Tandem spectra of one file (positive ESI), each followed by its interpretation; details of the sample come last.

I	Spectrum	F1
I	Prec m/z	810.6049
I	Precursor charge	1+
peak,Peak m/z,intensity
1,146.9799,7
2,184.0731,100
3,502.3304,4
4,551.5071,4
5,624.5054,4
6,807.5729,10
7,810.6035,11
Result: Lipid PC 38:4 (C46H84NO8P, [M+H]+); chains and positions are not fixed. (p = 0.95). Retention time: 475 s.
Peak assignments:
- 810.6035 precursor
- 502.3304 C26H49NO6P+

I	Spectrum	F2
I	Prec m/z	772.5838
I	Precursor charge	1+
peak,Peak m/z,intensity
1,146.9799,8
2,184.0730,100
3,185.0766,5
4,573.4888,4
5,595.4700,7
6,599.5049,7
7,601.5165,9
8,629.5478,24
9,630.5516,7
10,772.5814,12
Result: Ion C43H83NO8P+, likely [M+H]+ of C43H82NO8P; structure open. (p = 0.95). Retention time: 486 s.
Peak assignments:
- 772.5814 precursor
- 629.5478 C41H73O4+
- 595.4700 C32H68O7P+
- 573.4888 C37H65O4+

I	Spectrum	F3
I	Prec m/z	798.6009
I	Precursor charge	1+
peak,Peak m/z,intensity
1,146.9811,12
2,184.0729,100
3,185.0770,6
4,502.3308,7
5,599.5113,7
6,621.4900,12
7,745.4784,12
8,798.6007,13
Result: Ion C45H85NO8P+, likely [M+H]+ of C45H84NO8P; structure open. (p = 0.97). Retention time: 504 s.
Peak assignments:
- 798.6007 precursor
- 621.4900 C37H68NO4P+•
- 502.3308 C26H49NO6P+

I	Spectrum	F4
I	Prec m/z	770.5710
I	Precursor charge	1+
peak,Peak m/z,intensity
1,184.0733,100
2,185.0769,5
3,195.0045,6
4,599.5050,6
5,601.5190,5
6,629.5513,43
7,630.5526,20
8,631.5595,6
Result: Ion formula C43H81NO8P+; adduct and structure open. Class: Glycerophospholipids. (p = 1.00). Retention time: 530 s.
Peak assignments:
- 629.5513 C41H73O4+
- 601.5190 C39H69O4+
- 599.5050 C39H67O4+
- 195.0045 C5H8O6P+

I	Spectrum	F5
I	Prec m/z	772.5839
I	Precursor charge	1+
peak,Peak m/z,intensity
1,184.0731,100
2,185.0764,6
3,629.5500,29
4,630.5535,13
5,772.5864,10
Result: Ion formula C43H83NO8P+; adduct and structure open. (p = 0.98). Retention time: 541 s.
Peak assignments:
- 772.5864 precursor
- 629.5500 C41H73O4+

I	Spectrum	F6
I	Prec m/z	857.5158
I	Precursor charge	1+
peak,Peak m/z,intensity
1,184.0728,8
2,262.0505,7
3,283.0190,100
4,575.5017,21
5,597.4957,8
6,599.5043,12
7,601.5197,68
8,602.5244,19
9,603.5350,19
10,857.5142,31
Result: Ion C43H79NaO13P+, likely [M+Na]+ of C43H79O13P; structure open. (p = 0.96). Retention time: 542 s.
Peak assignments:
- 857.5142 precursor
- 599.5043 C39H67O4+
- 283.0190 C6H13NaO9P+

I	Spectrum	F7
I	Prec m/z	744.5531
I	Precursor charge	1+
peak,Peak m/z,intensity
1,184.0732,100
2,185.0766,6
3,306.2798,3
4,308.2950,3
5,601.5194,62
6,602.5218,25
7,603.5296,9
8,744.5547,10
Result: Ion formula C41H79NO8P+; adduct and structure open. (p = 0.99). Retention time: 564 s.
Peak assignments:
- 744.5547 precursor
- 601.5194 C39H69O4+

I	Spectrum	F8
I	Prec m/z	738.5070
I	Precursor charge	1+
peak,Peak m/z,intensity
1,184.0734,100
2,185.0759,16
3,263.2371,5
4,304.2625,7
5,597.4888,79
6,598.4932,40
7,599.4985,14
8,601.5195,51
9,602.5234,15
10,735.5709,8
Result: Ion formula C41H73NO8P+; adduct and structure open. (p = 1.00). Retention time: 607 s.
Peak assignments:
- 601.5195 C39H69O4+
- 598.4932 C39H66O4+•
- 597.4888 C39H65O4+
- 304.2625 C20H34NO+
- 263.2371 C18H31O+

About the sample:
Instrument: maXis
Run type: blank
Method: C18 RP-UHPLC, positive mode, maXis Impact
Title: GFOP - Food - Plate11 grain nut
Keywords: Global FoodOmics, GFOP, food, grain, nut, metabolome
